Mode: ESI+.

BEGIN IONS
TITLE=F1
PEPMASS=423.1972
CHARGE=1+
86.0972 18 C5H12N+
148.0608 7 C5H10NO4+
164.1075 13 C10H14NO+
196.1336 8 C11H18NO2+
202.0715 4 C8H12NO5+
212.1288 5 C11H18NO3+
226.0715 10 C10H12NO5+
230.1395 12 C11H20NO4+
261.1451 10 C11H21N2O5+
339.1558 100 C16H23N2O6+ (loss of CH8O4)
351.1556 5 C17H23N2O6+ (loss of H8O4)
369.1663 17 C17H25N2O7+ (loss of 3 H2O)
387.1776 22 C17H27N2O8+ (loss of 2 H2O)
END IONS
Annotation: Ion C17H31N2O10+, likely [M+H]+ of C17H30N2O10; structure open. Class: Carboxylic acids and derivatives. RT = 5.3 min.
Chance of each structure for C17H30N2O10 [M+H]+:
CC(C)CC(NCC(=O)C(O)C(O)C(O)CO)C(=O)NC(CCC(=O)O)C(=O)O (in silico), p=0.14
N-Fructosyl isoleucylglutamate, CCC(C)C(NCC1(O)OCC(O)C(O)C1O)C(=O)NC(CCC(=O)O)C(=O)O, p=0.05
CCC(C)C(NCC(=O)C(O)C(O)C(O)CO)C(=O)NC(CCC(=O)O)C(=O)O (in silico), p=0.03
not listed, p=0.78

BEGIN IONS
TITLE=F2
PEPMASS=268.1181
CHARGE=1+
70.0660 16 C4H8N+
86.0972 19 C5H12N+
87.0448 16 C4H7O2+
114.0921 10 C6H12NO+
152.0571 7
153.0549 20 C8H9O3+
164.0710 14 C9H10NO2+
165.1114 8
182.1183 7 C10H16NO2+ (loss of C3H2O3)
211.1084 24
250.0721 10
250.1081 50 C13H16NO4+ (loss of H2O)
251.1055 8
268.1190 100 C13H18NO5+ precursor
END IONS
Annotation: Ion formula C13H18NO5+; adduct and structure open. RT = 5.3 min

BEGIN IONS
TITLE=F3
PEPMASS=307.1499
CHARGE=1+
70.0660 11 C4H8N+
72.0816 10 C4H10N+
85.0292 9 C4H5O2+
97.0292 12 C5H5O2+
115.0396 8 C5H7O3+
116.0712 15 C5H10NO2+
118.0505 7 C4H8NO3+
144.0662 14 C6H10NO3+
162.0767 100 C6H12NO4+
178.0869 7 C10H12NO2+
231.1350 44 C10H19N2O4+ (loss of C2H4O3)
243.1349 33 C11H19N2O4+ (loss of CH2O2 + H2O)
261.1460 17 C11H21N2O5+ (loss of CH2O2)
262.1293 9 C11H20NO6+ (loss of CH3NO)
END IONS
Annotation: Ion C12H23N2O7+, likely [M+H]+ of C12H22N2O7; structure open. Class: Carboxylic acids and derivatives. RT = 5.3 min

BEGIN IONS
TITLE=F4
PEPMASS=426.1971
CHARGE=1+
73.0292 12 C3H5O2+
88.0401 9 C3H6NO2+
110.0719 8
133.0653 13 C9H9O+
144.1024 14 C7H14NO2+
156.0774 32
161.0600 12 C10H9O2+
179.0709 37 C10H11O3+
223.0609 10 C11H11O5+
230.1397 24 C11H20NO4+
248.1500 9 C11H22NO5+
258.1344 58 C12H20NO5+
276.1451 100 C12H22NO6+
364.1511 12
END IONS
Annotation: Ion C17H32NO11+, likely [M+H]+ of C17H31NO11; structure open. RT = 5.3 min

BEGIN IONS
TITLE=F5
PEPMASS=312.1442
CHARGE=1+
70.0660 5 C4H8N+
72.0816 2 C4H10N+
81.0342 2 C5H5O+
86.0972 2 C5H12N+
136.0625 2
147.0921 3
167.0708 2 C9H11O3+
180.1025 8 C10H14NO2+
196.0609 4 C9H10NO4+
198.1124 2 C10H16NO3+
213.1242 2
294.1360 14 C15H20NO5+ (loss of H2O)
295.1352 2
312.1460 100 C15H22NO6+ precursor
END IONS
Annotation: Tentative composition C15H22NO6+. RT = 5.4 min

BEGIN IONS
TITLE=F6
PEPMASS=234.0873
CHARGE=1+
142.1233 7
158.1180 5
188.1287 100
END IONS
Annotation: No annotation. RT = 5.4 min

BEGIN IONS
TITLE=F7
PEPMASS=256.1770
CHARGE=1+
169.1340 4 C9H17N2O+ (loss of C2H5N3O)
197.1290 69 C10H17N2O2+ (loss of CH5N3)
210.1125 3
238.1078 12
239.1511 16 C11H19N4O2+ (loss of NH3)
256.1773 100 C11H22N5O2+ precursor
END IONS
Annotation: Ion C11H22N5O2+, likely [M+H]+ of C11H21N5O2; structure open. Class: Carboxylic acids and derivatives. RT = 5.4 min

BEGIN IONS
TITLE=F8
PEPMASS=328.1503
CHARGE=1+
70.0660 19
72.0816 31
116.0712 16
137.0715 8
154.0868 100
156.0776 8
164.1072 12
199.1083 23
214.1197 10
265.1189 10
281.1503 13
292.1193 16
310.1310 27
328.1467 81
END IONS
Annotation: Unknown. RT = 5.4 min

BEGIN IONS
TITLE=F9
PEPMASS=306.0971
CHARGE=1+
72.0816 10 C4H10N+
149.0602 21 C9H9O2+
162.0555 71 C9H8NO2+
200.0711 12 C12H10NO2+
206.0456 15 C10H8NO4+
214.0871 10 C13H12NO2+ (loss of C2H4O4)
226.0871 9 C14H12NO2+ (loss of CH4O4)
227.0712 44 C14H11O3+ (loss of CH5NO3)
242.0819 100 C14H12NO3+ (loss of CH2O2 + H2O)
260.0921 23 C14H14NO4+ (loss of CH2O2)
270.0765 24 C15H12NO4+ (loss of 2 H2O)
271.0603 24 C15H11O5+ (loss of H2O + NH3)
288.0879 75 C15H14NO5+ (loss of H2O)
306.0997 10 C15H16NO6+ precursor
END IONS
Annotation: Ion C15H16NO6+, likely [M+H]+ of C15H15NO6; structure open. RT = 5.4 min

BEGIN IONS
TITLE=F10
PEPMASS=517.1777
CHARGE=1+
70.0660 19 C4H8N+
84.0452 58 C4H6NO+
102.0557 85 C4H8NO2+
110.0718 12 C5H8N3+
116.0710 9 C5H10NO2+
130.0504 27 C5H8NO3+
148.0609 51 C5H10NO4+
195.0768 26 C9H11N2O3+
213.0876 31 C9H13N2O4+
241.0827 100 C10H13N2O5+
259.0930 53 C10H15N2O6+
337.1401 33 C16H21N2O6+
352.1143 14 C15H18N3O7+
355.1510 31 C16H23N2O7+
END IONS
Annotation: Ion formula C20H29N4O12+; adduct and structure open. RT = 5.4 min

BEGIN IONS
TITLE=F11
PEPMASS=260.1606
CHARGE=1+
70.0660 27 C4H8N+
72.0816 35 C4H10N+
81.0344 17 C5H5O+
84.0816 19 C5H10N+
86.0972 55 C5H12N+
115.0872 100 C5H11N2O+
118.0868 33 C5H12NO2+
143.0820 51 C6H11N2O2+
158.1180 14 C8H16NO2+
189.1240 33 C8H17N2O3+ (loss of C3H5NO)
214.0852 18
214.1451 16
215.1395 14 C10H19N2O3+ (loss of CH3NO)
242.1048 15
END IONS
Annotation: Ion C11H22N3O4+, likely [M+H]+ of C11H21N3O4; structure open. RT = 5.4 min.
Chance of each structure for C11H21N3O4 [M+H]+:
Ala-Ala-Val, CC(N)C(=O)NC(C)C(=O)NC(C(=O)O)C(C)C, p=0.30
not listed, p=0.70

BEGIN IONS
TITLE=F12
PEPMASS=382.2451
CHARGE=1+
70.0660 24 C4H8N+
72.0815 8 C4H10N+
84.0815 11 C5H10N+
86.0972 29 C5H12N+
110.0719 26 C5H8N3+
156.0773 100 C6H10N3O2+
199.1811 12 C11H23N2O+
221.1295 16 C12H17N2O2+
232.1556 13 C11H22NO4+
269.0770 7
269.1613 11 C12H21N4O3+
346.1498 13
364.1482 10
364.1968 20
END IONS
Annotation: Ion C18H32N5O4+, likely [M+H]+ of C18H31N5O4; structure open. Class: Polypeptides. RT = 5.4 min

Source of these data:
Source given for the study: cereal vinegar sediment (food)
Acquired on: Q Exactive HF-X
Preparation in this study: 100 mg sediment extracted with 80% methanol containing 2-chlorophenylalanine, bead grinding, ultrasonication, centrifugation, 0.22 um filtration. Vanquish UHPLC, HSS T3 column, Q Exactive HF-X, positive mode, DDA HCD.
Sample: extract: 80% methanol; material: cereal vinegar sediment; method: positive mode, HSS T3, Q Exactive HF-X
Project: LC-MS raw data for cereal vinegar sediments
